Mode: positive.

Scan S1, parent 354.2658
major: [354.264 [C20H36NO4+ (precursor)]]
moderate: [156.102 [C8H14NO2+],174.112 [C8H16NO3+]]
minor: [96.907,97.105,107.086 [C8H11+],110.063,125.093,128.109 [C7H14NO+],135.114,137.139,139.113 [C9H15O+],143.071 [C7H11O3+],154.082,156.071,157.100 [C12H13+],163.147 [C12H19+],175.114,212.197,243.142,336.253 [C20H34NO3+],337.256]
The ion is C20H36NO4+. RT 318 s.

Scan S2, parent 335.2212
major: [207.098 [C10H16NaO3+],247.130 [C13H20NaO3+],335.218 [C18H32NaO4+ (precursor)]]
moderate: [121.025 [C5H6NaO2+],135.078 [C7H12NaO+],175.109 [C10H16NaO+],206.129,208.100,219.135 [C12H20NaO2+],248.133,317.206 [C18H30NaO3+],318.215,333.201]
minor: [151.071,166.096,195.099 [C9H16NaO3+],207.131,220.140,258.278,259.204,277.210,313.161]
Likely formula C18H32O4 ([M+Na]+, ion C18H32NaO4+). RT 374 s.

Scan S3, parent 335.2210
major: [207.099 [C10H16NaO3+]]
moderate: [208.102,247.131 [C13H20NaO3+],335.219 [C18H32NaO4+ (precursor)]]
minor: [175.111,195.097,317.210 [C18H30NaO3+]]
Likely formula C18H32O4 ([M+Na]+, ion C18H32NaO4+). RT 377 s.

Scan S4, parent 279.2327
major: [279.232 [C18H31O2+ (precursor)]]
moderate: [95.085 [C7H11+],109.102 [C8H13+],122.112,123.116 [C9H15+],137.134 [C10H17+],147.115,151.148 [C11H19+],165.125 [C11H17O+],165.164 [C12H21+],167.105 [C10H15O2+],173.134,179.143 [C12H19O+],181.121 [C11H17O2+],187.146,193.156 [C13H21O+],195.141,223.167 [C14H23O2+],237.189,243.211 [C18H27+],261.219 [C18H29O+],262.224]
The ion is C18H31O2+. RT 468 s.

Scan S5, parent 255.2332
major: [135.116 [C10H15+],149.131,153.125,219.210 [C16H27+],237.221 [C16H29O+]]
moderate: [91.057,93.072,97.064 [C6H9O+],97.108,101.097 [C6H13O+],107.087 [C8H11+],115.073 [C6H11O2+],121.100 [C9H13+],125.098 [C8H13O+],136.125,137.133 [C10H17+],139.110,141.024,163.148,177.164 [C13H21+],181.162,224.216]
The ion is C16H31O2+. RT 488 s.

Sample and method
Sample origin: Cyanobacteria
Mass spectrometer: maXis
Preparation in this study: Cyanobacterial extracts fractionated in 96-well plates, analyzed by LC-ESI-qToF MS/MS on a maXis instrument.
Run details: method: LC-ESI-qToF MS/MS, maXis
Project: Cyanobacteria
Repository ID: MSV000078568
